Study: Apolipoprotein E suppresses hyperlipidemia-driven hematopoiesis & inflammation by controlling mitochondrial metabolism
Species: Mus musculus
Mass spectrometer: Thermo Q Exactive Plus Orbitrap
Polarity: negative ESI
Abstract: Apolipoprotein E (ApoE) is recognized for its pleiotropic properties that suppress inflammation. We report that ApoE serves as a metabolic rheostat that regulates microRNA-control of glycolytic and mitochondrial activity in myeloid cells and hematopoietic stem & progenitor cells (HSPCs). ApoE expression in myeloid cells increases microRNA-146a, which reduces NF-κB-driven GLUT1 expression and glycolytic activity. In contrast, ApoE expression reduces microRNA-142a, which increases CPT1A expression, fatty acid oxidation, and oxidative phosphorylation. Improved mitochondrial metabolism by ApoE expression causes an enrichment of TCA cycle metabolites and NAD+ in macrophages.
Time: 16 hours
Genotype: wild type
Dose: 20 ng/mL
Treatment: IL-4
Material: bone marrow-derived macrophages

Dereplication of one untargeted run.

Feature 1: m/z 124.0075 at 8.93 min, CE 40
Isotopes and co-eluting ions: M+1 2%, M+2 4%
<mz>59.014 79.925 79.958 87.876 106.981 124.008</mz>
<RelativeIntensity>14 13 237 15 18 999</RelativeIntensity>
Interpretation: Likely formula C2H7NO3S ([M-H]-, ion C2H6NO3S-). (p = 0.97).
Possible structures for C2H7NO3S [M-H]- (probability): Taurine, NCCS(=O)(=O)O 30%; something else 70%
Peak assignments: m/z 59.014 C2H3O2- loss of H3NOS; m/z 106.981 C2H3O3S- loss of NH3; m/z 124.008 precursor

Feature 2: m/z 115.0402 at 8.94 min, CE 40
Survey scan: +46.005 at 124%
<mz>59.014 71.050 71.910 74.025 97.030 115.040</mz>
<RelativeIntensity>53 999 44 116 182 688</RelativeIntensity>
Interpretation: Composition C5H7O3-; not identified further. (p = 1.00).
Peak assignments: m/z 59.014 C2H3O2- loss of C3H4O; m/z 71.050 C4H7O- loss of CO2; m/z 97.030 C5H5O2- loss of H2O; m/z 115.040 precursor

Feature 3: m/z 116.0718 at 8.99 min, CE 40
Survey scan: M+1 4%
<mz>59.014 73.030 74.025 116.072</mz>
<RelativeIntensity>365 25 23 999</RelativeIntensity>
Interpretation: Composition C5H10NO2-; not identified further. Likely class: Carboxylic acids and derivatives. (p = 1.00).
Peak assignments: m/z 59.014 C2H3O2- loss of C3H7N; m/z 73.030 C3H5O2- loss of C2H5N; m/z 74.025 C2H4NO2- loss of C3H6; m/z 116.072 precursor

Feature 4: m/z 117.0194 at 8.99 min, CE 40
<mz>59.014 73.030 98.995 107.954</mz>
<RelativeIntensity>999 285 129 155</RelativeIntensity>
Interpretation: Composition C4H5O4-; not identified further. (p = 0.99).
Peak assignments: m/z 59.014 C2H3O2- loss of C2H2O2; m/z 73.030 C3H5O2- loss of CO2

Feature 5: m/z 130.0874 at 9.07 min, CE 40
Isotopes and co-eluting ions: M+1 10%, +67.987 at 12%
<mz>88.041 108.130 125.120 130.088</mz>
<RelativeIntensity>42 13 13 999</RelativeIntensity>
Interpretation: Composition C6H12NO2-; not identified further. (p = 0.99).
Peak assignments: m/z 88.041 C3H6NO2- loss of C3H6; m/z 130.088 precursor

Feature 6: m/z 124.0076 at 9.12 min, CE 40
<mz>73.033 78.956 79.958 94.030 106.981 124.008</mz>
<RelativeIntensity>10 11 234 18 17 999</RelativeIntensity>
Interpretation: C2H7NO3S, seen as [M-H]-; assigned to Taurine, NCCS(=O)(=O)O. Likely class: Organic sulfonic acids and derivatives. (p = 0.96).
Possible structures for C2H7NO3S [M-H]- (probability): Taurine, NCCS(=O)(=O)O 96%; something else 4%
Peak assignments: m/z 106.981 C2H3O3S- loss of NH3; m/z 124.008 precursor

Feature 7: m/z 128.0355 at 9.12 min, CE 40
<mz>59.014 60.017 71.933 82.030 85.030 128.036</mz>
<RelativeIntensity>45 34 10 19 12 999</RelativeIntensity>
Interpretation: Composition C5H6NO3-; not identified further. (p = 1.00).
Peak assignments: m/z 59.014 C2H3O2- loss of C3H3NO; m/z 82.030 C4H4NO- loss of CH2O2; m/z 85.030 C4H5O2- loss of HNCO; m/z 128.036 precursor

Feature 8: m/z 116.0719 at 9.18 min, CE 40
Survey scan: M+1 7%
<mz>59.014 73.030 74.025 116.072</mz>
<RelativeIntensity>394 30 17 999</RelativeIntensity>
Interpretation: Composition C5H10NO2-; not identified further. Likely class: Carboxylic acids and derivatives. (p = 1.00).
Peak assignments: m/z 59.014 C2H3O2- loss of C3H7N; m/z 73.030 C3H5O2- loss of C2H5N; m/z 74.025 C2H4NO2- loss of C3H6; m/z 116.072 precursor

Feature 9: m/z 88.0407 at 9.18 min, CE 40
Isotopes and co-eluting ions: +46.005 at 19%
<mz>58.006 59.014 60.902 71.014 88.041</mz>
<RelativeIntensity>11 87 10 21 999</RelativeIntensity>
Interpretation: Likely formula C3H7NO2 ([M-H]-, ion C3H6NO2-). (p = 0.92).
Possible structures for C3H7NO2 [M-H]- (probability): beta-Alanine, NCCC(=O)O 34%; something else 66%
Peak assignments: m/z 59.014 C2H3O2- loss of CH3N; m/z 71.014 C3H3O2- loss of NH3; m/z 88.041 precursor

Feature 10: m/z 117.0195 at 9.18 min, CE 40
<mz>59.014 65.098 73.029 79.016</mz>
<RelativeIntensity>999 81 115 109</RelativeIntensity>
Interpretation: Composition C4H5O4-; not identified further. (p = 0.99).
Peak assignments: m/z 59.014 C2H3O2- loss of C2H2O2; m/z 73.029 C3H5O2- loss of CO2

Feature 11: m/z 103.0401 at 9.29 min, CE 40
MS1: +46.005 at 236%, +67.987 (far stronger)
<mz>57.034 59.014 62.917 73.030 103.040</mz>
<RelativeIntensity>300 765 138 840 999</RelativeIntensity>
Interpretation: Composition C4H7O3-; not identified further. Likely class: Organooxygen compounds. (p = 1.00).
Peak assignments: m/z 57.034 C3H5O- loss of CH2O2; m/z 59.014 C2H3O2- loss of C2H4O; m/z 73.030 C3H5O2- loss of CH2O; m/z 103.040 precursor

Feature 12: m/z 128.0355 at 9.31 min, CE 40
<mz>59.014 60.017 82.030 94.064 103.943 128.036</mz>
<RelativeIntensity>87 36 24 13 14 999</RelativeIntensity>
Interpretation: Composition C5H6NO3-; not identified further. (p = 0.99).
Peak assignments: m/z 59.014 C2H3O2- loss of C3H3NO; m/z 82.030 C4H4NO- loss of CH2O2; m/z 128.036 precursor

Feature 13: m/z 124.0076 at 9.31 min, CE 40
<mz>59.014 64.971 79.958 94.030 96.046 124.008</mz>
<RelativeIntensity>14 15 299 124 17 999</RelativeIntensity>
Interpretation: [M-H]- of C2H7NO3S: Taurine, NCCS(=O)(=O)O, or an isomer much like it. Likely class: Organic sulfonic acids and derivatives. (p = 0.94).
Possible structures for C2H7NO3S [M-H]- (probability): Taurine, NCCS(=O)(=O)O 47%; something else 53%
Peak assignments: m/z 59.014 C2H3O2- loss of H3NOS; m/z 64.971 HO2S- loss of C2H5NO; m/z 124.008 precursor

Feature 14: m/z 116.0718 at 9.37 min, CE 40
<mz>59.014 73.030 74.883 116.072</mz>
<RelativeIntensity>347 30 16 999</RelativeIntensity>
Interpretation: Composition C5H10NO2-; not identified further. (p = 0.99).
Peak assignments: m/z 59.014 C2H3O2- loss of C3H7N; m/z 73.030 C3H5O2- loss of C2H5N; m/z 116.072 precursor

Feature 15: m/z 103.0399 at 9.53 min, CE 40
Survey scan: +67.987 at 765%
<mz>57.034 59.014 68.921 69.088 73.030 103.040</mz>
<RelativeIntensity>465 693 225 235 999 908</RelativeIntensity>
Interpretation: Composition C4H7O3-; not identified further. (p = 1.00).
Peak assignments: m/z 57.034 C3H5O- loss of CH2O2; m/z 59.014 C2H3O2- loss of C2H4O; m/z 73.030 C3H5O2- loss of CH2O; m/z 103.040 precursor

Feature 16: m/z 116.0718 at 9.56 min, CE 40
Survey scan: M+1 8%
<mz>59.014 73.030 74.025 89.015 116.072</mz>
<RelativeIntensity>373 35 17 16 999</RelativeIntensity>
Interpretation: Composition C5H10NO2-; not identified further. Likely class: Carboxylic acids and derivatives. (p = 1.00).
Peak assignments: m/z 59.014 C2H3O2- loss of C3H7N; m/z 73.030 C3H5O2- loss of C2H5N; m/z 74.025 C2H4NO2- loss of C3H6; m/z 116.072 precursor

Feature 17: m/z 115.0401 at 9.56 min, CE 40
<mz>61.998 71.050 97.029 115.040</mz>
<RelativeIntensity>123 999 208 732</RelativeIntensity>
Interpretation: Composition C5H7O3-; not identified further. (p = 1.00).
Peak assignments: m/z 71.050 C4H7O- loss of CO2; m/z 97.029 C5H5O2- loss of H2O; m/z 115.040 precursor

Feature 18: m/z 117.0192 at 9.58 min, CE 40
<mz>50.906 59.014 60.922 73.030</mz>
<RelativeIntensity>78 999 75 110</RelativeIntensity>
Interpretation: Likely formula C4H6O4 ([M-H]-, ion C4H5O4-). (p = 0.93).
Possible structures for C4H6O4 [M-H]- (probability): 2-acetyloxyacetic acid, CC(=O)OCC(=O)O 12%; 2-(2-hydroxyoxiran-2-yl)acetic acid, O=C(O)CC1(O)CO1 7%; 3-hydroxyoxetane-3-carboxylic acid, O=C(O)C1(O)COC1 5%; something else 76%
Peak assignments: m/z 59.014 C2H3O2- loss of C2H2O2; m/z 73.030 C3H5O2- loss of CO2

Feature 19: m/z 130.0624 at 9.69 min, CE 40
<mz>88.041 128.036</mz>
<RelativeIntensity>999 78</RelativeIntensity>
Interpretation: Likely formula C4H9N3O2 ([M-H]-, ion C4H8N3O2-). (p = 0.93).
Possible structures for C4H9N3O2 [M-H]- (probability): Creatine, CN(CC(=O)O)C(=N)N 34%; 3-Guanidinopropionic acid, NC(N)=NCCC(=O)O 3%; something else 63%
Peak assignments: m/z 88.041 C3H6NO2- loss of CH2N2

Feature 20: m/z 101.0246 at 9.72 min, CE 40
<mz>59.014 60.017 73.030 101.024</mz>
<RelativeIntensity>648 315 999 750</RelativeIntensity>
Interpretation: Composition C4H5O3-; not identified further. (p = 1.00).
Peak assignments: m/z 59.014 C2H3O2- loss of C2H2O; m/z 73.030 C3H5O2- loss of CO; m/z 101.024 precursor

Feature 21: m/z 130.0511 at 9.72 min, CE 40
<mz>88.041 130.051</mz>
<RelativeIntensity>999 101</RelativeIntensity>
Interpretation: Composition C5H8NO3-; not identified further. Likely class: Carboxylic acids and derivatives. (p = 1.00).
Peak assignments: m/z 88.041 C3H6NO2- loss of C2H2O; m/z 130.051 precursor

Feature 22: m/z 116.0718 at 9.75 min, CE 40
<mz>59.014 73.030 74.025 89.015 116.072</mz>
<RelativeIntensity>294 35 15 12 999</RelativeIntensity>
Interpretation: Composition C5H10NO2-; not identified further. Likely class: Carboxylic acids and derivatives. (p = 1.00).
Peak assignments: m/z 59.014 C2H3O2- loss of C3H7N; m/z 73.030 C3H5O2- loss of C2H5N; m/z 74.025 C2H4NO2- loss of C3H6; m/z 116.072 precursor

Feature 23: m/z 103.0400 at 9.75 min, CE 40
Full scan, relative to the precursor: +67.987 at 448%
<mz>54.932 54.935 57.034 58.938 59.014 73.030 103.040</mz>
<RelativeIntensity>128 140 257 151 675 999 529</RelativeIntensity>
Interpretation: Composition C4H7O3-; not identified further. Likely class: Organooxygen compounds. (p = 1.00).
Peak assignments: m/z 57.034 C3H5O- loss of CH2O2; m/z 59.014 C2H3O2- loss of C2H4O; m/z 73.030 C3H5O2- loss of CH2O; m/z 103.040 precursor

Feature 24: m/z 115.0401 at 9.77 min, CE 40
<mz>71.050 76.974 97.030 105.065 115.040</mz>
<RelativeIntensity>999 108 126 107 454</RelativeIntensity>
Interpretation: Composition C5H7O3-; not identified further. (p = 1.00).
Peak assignments: m/z 71.050 C4H7O- loss of CO2; m/z 97.030 C5H5O2- loss of H2O; m/z 115.040 precursor

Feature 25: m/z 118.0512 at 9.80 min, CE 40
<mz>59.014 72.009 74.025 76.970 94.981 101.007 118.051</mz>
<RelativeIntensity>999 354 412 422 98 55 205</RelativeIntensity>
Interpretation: Likely formula C4H9NO3 ([M-H]-, ion C4H8NO3-). (p = 0.99).
Possible structures for C4H9NO3 [M-H]- (probability): .gamma.-Amino-.beta.-hydroxybutyric acid, NCC(O)CC(=O)O 38%; threonine, CC(O)C(N)C(=O)O 11%; N-ethoxy-N-hydroxyacetamide, CCON(O)C(C)=O 5%; N-hydroxy-N-(2-hydroxyethyl)acetamide, CC(=O)N(O)CCO 3%; something else 43%
Peak assignments: m/z 59.014 C2H3O2- loss of C2H5NO; m/z 72.009 C2H2NO2- loss of C2H6O; m/z 74.025 C2H4NO2- loss of C2H4O; m/z 118.051 precursor
